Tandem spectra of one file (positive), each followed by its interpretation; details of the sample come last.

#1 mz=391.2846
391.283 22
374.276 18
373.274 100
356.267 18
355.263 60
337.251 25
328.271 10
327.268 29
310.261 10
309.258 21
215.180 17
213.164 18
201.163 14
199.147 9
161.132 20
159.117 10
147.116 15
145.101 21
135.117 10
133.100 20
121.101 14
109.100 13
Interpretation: The ion is C24H39O4+. Estimated probability 1.00. Elutes at 327 s.
Peak assignments: 109.100 C8H13+; 121.101 C9H13+; 135.117 C10H15+; 145.101 C11H13+; 147.116 C11H15+; 159.117 C12H15+; 161.132 C12H17+; 199.147 C15H19+ (C9H20O4 lost); 201.163 C15H21+ (C9H18O4 lost); 213.164 C16H21+ (C8H18O4 lost); 215.180 C16H23+ (C8H16O4 lost); 309.258 C23H33+ (CH6O4 lost); 327.268 C23H35O+ (CH2O2 + H2O lost); 337.251 C24H33O+ (3 H2O lost); 355.263 C24H35O2+ (2 H2O lost); 373.274 C24H37O3+ (H2O lost); 391.283 C24H39O4+ precursor
Structure candidates for C24H38O4 [M+H]+, most likely first: 12-Ketolithocholic acid, CC(CCC(=O)O)C1CCC2C3CCC4CC(O)CCC4(C)C3CC(=O)C12C: 0.22; 3beta-Hydroxy-11-oxo-5beta-cholan-24-oic Acid, CC(CCC(=O)O)C1CCC2C3CCC4CC(O)CCC4(C)C3C(=O)CC12C: 0.10; CC(CCC(=O)O)C1CCC2C3CC(=O)C4CC(O)CCC4(C)C3CCC12C: 0.09; 7beta-Hydroxy-12-oxo-5beta-cholan-24-oic Acid, CC(CCC(=O)O)C1CCC2C3C(O)CC4CCCCC4(C)C3CC(=O)C12C: 0.08; CC(CCC(=O)O)C1CCC2C3CCC4CCCCC4(C)C3C(=O)C(O)C12C: 0.06; not listed: 0.45

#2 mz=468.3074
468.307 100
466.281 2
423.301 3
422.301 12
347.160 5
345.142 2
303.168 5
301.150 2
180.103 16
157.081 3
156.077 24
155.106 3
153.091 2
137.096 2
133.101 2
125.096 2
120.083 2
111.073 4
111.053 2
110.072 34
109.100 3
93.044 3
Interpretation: C24H42N3O6+; most likely C24H41N3O6 as [M+H]+. No structure assigned. Estimated probability 0.91. Elutes at 256 s.
Peak assignments: 93.044 C5H5N2+; 109.100 C8H13+; 110.072 C5H8N3+; 125.096 C8H13O+; 133.101 C10H13+; 137.096 C9H13O+; 153.091 C9H13O2+; 155.106 C9H15O2+; 156.077 C6H10N3O2+; 422.301 C23H40N3O4+ (CH2O2 lost); 468.307 C24H42N3O6+ precursor

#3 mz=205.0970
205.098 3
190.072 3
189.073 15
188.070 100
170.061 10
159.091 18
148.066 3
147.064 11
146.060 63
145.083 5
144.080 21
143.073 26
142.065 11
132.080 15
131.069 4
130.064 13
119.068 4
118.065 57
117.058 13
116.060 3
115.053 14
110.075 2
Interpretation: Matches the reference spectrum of Tryptophan. Formula C11H12N2O2, ion [M+H]+, structure C(N)(Cc1c[nH]c2ccccc12)C(=O)O. Elutes at 89 s.
Peak assignments: 115.053 C9H7+ (C2H6N2O2 lost); 118.065 C8H8N+ (piece *c1c[nH]c2ccccc12); 132.080 C9H10N+ (piece *Cc1c[nH]c2ccccc12); 142.065 C10H8N+ (CH5NO2 lost); 143.073 C10H9N+•; 144.080 C10H10N+ (CH3NO2 lost); 146.060 C9H8NO+ (C2H5NO lost); 170.061 C11H8NO+ (H2O + NH3 lost); 188.070 C11H10NO2+ (NH3 lost); 205.098 C11H13N2O2+ precursor

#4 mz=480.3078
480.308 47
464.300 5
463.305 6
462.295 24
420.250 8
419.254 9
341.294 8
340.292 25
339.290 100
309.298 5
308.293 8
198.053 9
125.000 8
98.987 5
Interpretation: Lipid: LPE 18:1 (C23H46NO7P, [M+H]+). Elutes at 433 s.
Peak assignments: 198.053 C5H13NO5P+; 308.293 C20H38NO+ (C3H9O6P lost); 339.290 C21H39O3+ (C2H8NO4P lost); 419.254 C21H40O6P+ (C2H7NO lost); 420.250 C20H39NO6P+ (C3H8O lost); 480.308 C23H47NO7P+ precursor

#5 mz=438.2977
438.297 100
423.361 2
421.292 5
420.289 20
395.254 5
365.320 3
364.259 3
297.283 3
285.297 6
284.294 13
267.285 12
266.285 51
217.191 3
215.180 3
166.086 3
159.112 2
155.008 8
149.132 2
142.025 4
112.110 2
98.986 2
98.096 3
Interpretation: C21H45NO6P+; most likely C21H44NO6P as [M+H]+. No structure assigned. Estimated probability 0.94. Elutes at 428 s.
Peak assignments: 98.096 C6H12N+; 149.132 C11H17+; 166.086 C9H12NO2+; 215.180 C16H23+; 266.285 C18H36N+ (C3H9O6P lost); 284.294 C18H38NO+ (C3H7O5P lost); 395.254 C19H40O6P+ (C2H5N lost); 420.289 C21H43NO5P+ (H2O lost); 438.297 C21H45NO6P+ precursor

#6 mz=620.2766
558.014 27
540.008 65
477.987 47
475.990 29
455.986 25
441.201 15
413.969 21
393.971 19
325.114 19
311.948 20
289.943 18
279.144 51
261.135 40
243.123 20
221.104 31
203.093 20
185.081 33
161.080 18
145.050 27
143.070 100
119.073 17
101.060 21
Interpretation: The ion is C24H46NO17+. Estimated probability 0.97. Elutes at 47 s.
Peak assignments: 101.060 C5H9O2+; 143.070 C7H11O3+; 145.050 C6H9O4+; 161.080 C7H13O4+; 185.081 C9H13O4+; 221.104 C12H15NO3+•; 243.123 C12H19O5+; 261.135 C15H19NO3+•; 279.144 C12H23O7+; 325.114 C12H21O10+; 441.201 C21H31NO9+•

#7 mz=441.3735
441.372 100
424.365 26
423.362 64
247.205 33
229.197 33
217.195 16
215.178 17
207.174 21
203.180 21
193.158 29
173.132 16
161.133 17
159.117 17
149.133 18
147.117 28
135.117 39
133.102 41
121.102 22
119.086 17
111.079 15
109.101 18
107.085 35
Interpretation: [M+H]+ of C30H48O2. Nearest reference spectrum Soyaspongenol C, CC1(C)C=CC2(C)CCC3(C)C(=CCC4C5(C)CCC(O)C(C)(CO)C5CCC43C)C2C1; the fit is partial, so an isomer is as likely. Elutes at 472 s.
Peak assignments: 107.085 C8H11+; 109.101 C8H13+; 119.086 C9H11+; 121.102 C9H13+; 133.102 C10H13+; 135.117 C10H15+; 147.117 C11H15+; 149.133 C11H17+; 159.117 C12H15+; 161.133 C12H17+; 173.132 C13H17+; 203.180 C15H23+; 217.195 C16H25+; 247.205 C17H27O+ (C13H22O lost); 423.362 C30H47O+ (H2O lost); 441.372 C30H49O2+ precursor

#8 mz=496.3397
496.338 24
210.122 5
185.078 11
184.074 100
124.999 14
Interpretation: The ion is C24H51NO7P+. Estimated probability 1.00. Elutes at 402 s.
Peak assignments: 184.074 C5H15NO4P+; 496.338 C24H51NO7P+ precursor

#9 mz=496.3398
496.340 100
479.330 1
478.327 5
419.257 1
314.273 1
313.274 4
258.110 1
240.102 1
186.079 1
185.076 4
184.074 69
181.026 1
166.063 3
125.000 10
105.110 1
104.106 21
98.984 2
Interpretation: Fragments are those of a lysophosphatidylcholine. Mass fits LPC 16:0, C24H50NO7P, as [M+H]+. The spectrum gives chain length, not branching or attachment site. Elutes at 413 s.
Peak assignments: 104.106 C5H14NO+; 125.000 C2H6O4P+; 166.063 C5H13NO3P+; 184.074 C5H15NO4P+; 313.274 C19H37O3+ (C5H14NO4P lost); 478.327 C24H49NO6P+ (H2O lost); 496.340 C24H51NO7P+ precursor

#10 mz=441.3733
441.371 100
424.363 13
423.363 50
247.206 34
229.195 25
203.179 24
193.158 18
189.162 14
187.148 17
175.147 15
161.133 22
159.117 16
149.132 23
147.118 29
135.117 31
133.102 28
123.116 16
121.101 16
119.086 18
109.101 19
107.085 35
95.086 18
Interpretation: The ion is C30H49O2+. Likely class: Prenol lipids. Estimated probability 1.00. Elutes at 474 s.
Peak assignments: 95.086 C7H11+; 107.085 C8H11+; 109.101 C8H13+; 119.086 C9H11+; 121.101 C9H13+; 123.116 C9H15+; 133.102 C10H13+; 135.117 C10H15+; 149.132 C11H17+; 159.117 C12H15+; 161.133 C12H17+; 175.147 C13H19+; 187.148 C14H19+; 193.158 C13H21O+; 203.179 C15H23+; 229.195 C17H25+; 247.206 C17H27O+ (C13H22O lost); 423.363 C30H47O+ (H2O lost); 441.371 C30H49O2+ precursor

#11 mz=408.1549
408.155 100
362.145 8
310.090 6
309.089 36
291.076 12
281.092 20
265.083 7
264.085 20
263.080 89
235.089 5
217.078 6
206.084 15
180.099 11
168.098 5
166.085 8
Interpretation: C22H22N3O5+; most likely C22H21N3O5 as [M+H]+. No structure assigned. Estimated probability 0.92. Elutes at 311 s.
Peak assignments: 206.084 C14H10N2+•; 263.080 C16H11N2O2+ (C6H11NO3 lost); 281.092 C16H13N2O3+ (C6H9NO2 lost); 291.076 C17H11N2O3+ (C5H11NO2 lost); 309.089 C20H11N3O+•; 408.155 C22H22N3O5+ precursor
Structure candidates for C22H21N3O5 [M+H]+, most likely first: CC(C)C(NC(=O)c1cc2c([nH]c3ccccc32)c(-c2ccc(CO)o2)n1)C(=O)O (in silico): 0.23; not listed: 0.77

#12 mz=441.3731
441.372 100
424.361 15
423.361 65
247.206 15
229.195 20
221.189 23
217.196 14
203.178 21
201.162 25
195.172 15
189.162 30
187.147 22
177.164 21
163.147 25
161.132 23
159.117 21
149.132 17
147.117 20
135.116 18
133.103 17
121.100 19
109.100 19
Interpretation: The ion is C30H49O2+. Estimated probability 1.00. Elutes at 336 s.
Peak assignments: 121.100 C9H13+; 135.116 C10H15+; 147.117 C11H15+; 149.132 C11H17+; 159.117 C12H15+; 161.132 C12H17+; 163.147 C12H19+; 177.164 C13H21+; 203.178 C15H23+; 221.189 C15H25O+; 229.195 C17H25+; 247.206 C17H27O+ (C13H22O lost); 423.361 C30H47O+ (H2O lost); 441.372 C30H49O2+ precursor

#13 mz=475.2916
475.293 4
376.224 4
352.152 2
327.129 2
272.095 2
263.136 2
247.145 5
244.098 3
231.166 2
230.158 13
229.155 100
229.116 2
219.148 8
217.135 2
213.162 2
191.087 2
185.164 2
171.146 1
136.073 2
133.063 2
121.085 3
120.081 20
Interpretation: C25H39N4O5+; most likely C25H38N4O5 as [M+H]+. No structure assigned. Estimated probability 0.97. Elutes at 240 s.
Peak assignments: 120.081 C8H10N+; 219.148 C13H19N2O+; 229.155 C11H21N2O3+; 247.145 C14H19N2O2+; 376.224 C20H30N3O4+ (C5H9NO lost); 475.293 C25H39N4O5+ precursor
Structure candidates for C25H38N4O5 [M+H]+, most likely first: CCC(C)C(NC(=O)C1CCCN1C(=O)C(Cc1ccccc1)NC(=O)C(N)C(C)C)C(=O)O (in silico): 0.12; CC(C)CC(NC(=O)C1CCCN1C(=O)C(Cc1ccccc1)NC(=O)C(N)C(C)C)C(=O)O (in silico): 0.05; not listed: 0.83

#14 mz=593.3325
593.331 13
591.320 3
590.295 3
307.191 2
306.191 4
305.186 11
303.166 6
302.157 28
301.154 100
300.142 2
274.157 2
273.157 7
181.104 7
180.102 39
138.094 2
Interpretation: The ion is C33H45N4O6+. Estimated probability 1.00. Elutes at 442 s.
Peak assignments: 180.102 C10H14NO2+; 301.154 C17H21N2O3+; 303.166 C12H23N4O5+; 305.186 C17H25N2O3+; 593.331 C33H45N4O6+ precursor

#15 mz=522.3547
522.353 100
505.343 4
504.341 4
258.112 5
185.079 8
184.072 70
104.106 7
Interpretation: Level 3: LPC 18:1 | C26H52NO7P | [M+H]+. Elutes at 431 s.
Peak assignments: 104.106 C5H14NO+; 184.072 C9H12O4+•; 522.353 C26H53NO7P+ precursor

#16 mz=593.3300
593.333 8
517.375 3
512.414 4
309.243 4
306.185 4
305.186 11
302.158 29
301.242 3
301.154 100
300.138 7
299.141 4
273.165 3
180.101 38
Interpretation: C33H45N4O6+; most likely C33H44N4O6 as [M+H]+. No structure assigned. Likely class: Tetrapyrroles and derivatives. Estimated probability 0.98. Elutes at 441 s.
Peak assignments: 300.138 C21H18NO+; 301.154 C17H21N2O3+; 305.186 C17H25N2O3+; 306.185 C21H24NO+; 309.243 C19H33O3+; 593.333 C33H45N4O6+ precursor
Structure candidates for C33H44N4O6 [M+H]+, most likely first: Urobilinogen, CCC1=C(C)C(Cc2[nH]c(Cc3[nH]c(CC4NC(=O)C(C)=C4CC)c(C)c3CCC(=O)O)c(CCC(=O)O)c2C)NC1=O: 0.45; not listed: 0.55

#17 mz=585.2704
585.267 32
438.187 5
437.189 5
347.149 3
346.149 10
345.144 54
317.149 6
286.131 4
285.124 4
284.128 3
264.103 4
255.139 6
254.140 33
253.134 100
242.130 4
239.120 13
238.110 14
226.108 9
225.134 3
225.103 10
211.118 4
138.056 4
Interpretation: C33H37N4O6+; most likely C33H36N4O6 as [M+H]+. No structure assigned. Estimated probability 0.94. Elutes at 346 s.
Peak assignments: 225.103 C14H13N2O+; 226.108 C11H16NO4+; 238.110 C15H14N2O+•; 242.130 C14H16N3O+; 253.134 C16H17N2O+; 285.124 C16H17N2O3+; 317.149 C17H21N2O4+; 345.144 C18H21N2O5+; 438.187 C32H24NO+ (CH13N3O5 lost); 585.267 C33H37N4O6+ precursor
Structure candidates for C33H36N4O6 [M+H]+, most likely first: C=CC1=C(C)C(=Cc2[nH]c(Cc3[nH]c(C=C4NC(=O)C(C)=C4CCC(=O)O)c(CCC(=O)O)c3C)c(C)c2C=C)NC1=O: 0.07; C=CC1=C(C)C(=O)NC1=Cc1[nH]c(Cc2[nH]c(C=C3NC(=O)C(C)=C3CCC(=O)O)c(CCC(=O)O)c2C)c(C)c1C=C: 0.06; C=CC1=C(C)C(=O)NC1=Cc1[nH]c(Cc2[nH]c(C=C3NC(=O)C(C)=C3CCC(=O)O)c(CCC(=O)O)c2C)c(C=C)c1C: 0.05; not listed: 0.82

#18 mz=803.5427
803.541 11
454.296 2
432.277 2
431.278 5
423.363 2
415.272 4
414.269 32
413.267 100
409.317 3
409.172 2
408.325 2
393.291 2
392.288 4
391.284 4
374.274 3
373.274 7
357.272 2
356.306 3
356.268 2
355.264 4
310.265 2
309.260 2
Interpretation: The ion is C48H76NaO8+. Estimated probability 1.00. Elutes at 338 s.
Peak assignments: 373.274 C24H37O3+; 803.541 C48H76NaO8+ precursor

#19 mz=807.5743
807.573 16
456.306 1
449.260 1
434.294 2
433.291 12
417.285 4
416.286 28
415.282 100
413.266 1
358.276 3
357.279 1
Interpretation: The ion is C48H80NaO8+. Likely class: Steroids and steroid derivatives. Estimated probability 0.97. Elutes at 362 s.
Peak assignments: 433.291 C24H42NaO5+; 807.573 C48H80NaO8+ precursor

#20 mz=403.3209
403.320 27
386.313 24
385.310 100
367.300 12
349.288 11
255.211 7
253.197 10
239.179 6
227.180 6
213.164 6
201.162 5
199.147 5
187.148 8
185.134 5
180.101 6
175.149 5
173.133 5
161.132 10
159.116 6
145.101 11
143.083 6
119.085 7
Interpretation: The ion is C26H43O3+. Estimated probability 1.00. Elutes at 304 s.
Peak assignments: 119.085 C9H11+; 145.101 C11H13+; 159.116 C12H15+; 161.132 C12H17+; 173.133 C13H17+; 175.149 C13H19+; 187.148 C14H19+; 213.164 C16H21+ (C10H22O3 lost); 227.180 C17H23+ (C9H20O3 lost); 255.211 C19H27+ (C7H16O3 lost); 349.288 C26H37+ (3 H2O lost); 367.300 C26H39O+ (2 H2O lost); 385.310 C26H41O2+ (H2O lost); 403.320 C26H43O3+ precursor

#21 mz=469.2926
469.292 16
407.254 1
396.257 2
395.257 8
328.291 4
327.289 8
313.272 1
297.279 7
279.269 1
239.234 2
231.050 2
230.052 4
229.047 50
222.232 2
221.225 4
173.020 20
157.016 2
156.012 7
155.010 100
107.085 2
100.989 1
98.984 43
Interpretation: [M+H]+ of LPG O-16:1, C22H45O8P. Estimated probability 0.93. Elutes at 442 s.
Peak assignments: 98.984 H4O4P+; 155.010 C3H8O5P+; 173.020 C3H10O6P+; 229.047 C6H14O7P+; 297.279 C19H37O2+ (C3H9O6P lost); 327.289 C20H39O3+ (C2H7O5P lost); 395.257 C19H40O6P+ (C3H6O2 lost); 469.292 C22H46O8P+ precursor

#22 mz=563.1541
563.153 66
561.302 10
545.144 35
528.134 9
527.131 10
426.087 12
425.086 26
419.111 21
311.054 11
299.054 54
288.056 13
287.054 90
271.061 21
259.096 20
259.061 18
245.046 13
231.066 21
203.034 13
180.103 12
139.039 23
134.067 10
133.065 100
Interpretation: C30H27O11+; most likely C30H26O11 as [M+H]+. No structure assigned. Estimated probability 0.85. Elutes at 254 s.
Peak assignments: 133.065 C9H9O+; 139.039 C7H7O3+; 203.034 C11H7O4+; 231.066 C13H11O4+; 245.046 C13H9O5+; 259.061 C14H11O5+; 259.096 C15H15O4+; 271.061 C15H11O5+; 287.054 C15H11O6+; 299.054 C16H11O6+; 311.054 C17H11O6+; 419.111 C24H19O7+ (C6H8O4 lost); 425.086 C22H17O9+ (C8H10O2 lost); 527.131 C30H23O9+ (2 H2O lost); 545.144 C30H25O10+ (H2O lost); 563.153 C30H27O11+ precursor

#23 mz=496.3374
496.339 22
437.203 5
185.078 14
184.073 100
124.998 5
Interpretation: The ion is C24H51NO7P+. Estimated probability 0.95. Elutes at 401 s.
Peak assignments: 184.073 C5H15NO4P+; 496.339 C24H51NO7P+ precursor

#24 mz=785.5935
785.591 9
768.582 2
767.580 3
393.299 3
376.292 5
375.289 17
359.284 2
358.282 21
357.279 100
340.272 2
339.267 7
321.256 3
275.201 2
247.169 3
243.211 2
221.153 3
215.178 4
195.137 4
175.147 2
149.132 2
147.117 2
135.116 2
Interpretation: The ion is C48H81O8+. Likely class: Steroids and steroid derivatives. Estimated probability 1.00. Elutes at 362 s.
Peak assignments: 195.137 C12H19O2+; 339.267 C24H35O+; 357.279 C24H37O2+; 375.289 C24H39O3+; 785.591 C48H81O8+ precursor

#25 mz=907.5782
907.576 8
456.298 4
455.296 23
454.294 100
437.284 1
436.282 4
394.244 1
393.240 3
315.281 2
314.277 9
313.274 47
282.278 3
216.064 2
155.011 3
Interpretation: The ion is C42H89N2O14P2+. Estimated probability 1.00. Elutes at 408 s.
Peak assignments: 313.274 C19H37O3+; 907.576 C42H89N2O14P2+ precursor

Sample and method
Organism: Homo sapiens
Instrument: maXis
Study design: Fecal samples from people with cystic fibrosis were profiled by LC-MS for GNPS analysis.
Sample: clinical group: cystic fibrosis; material: feces
Data set: CF Fecal study
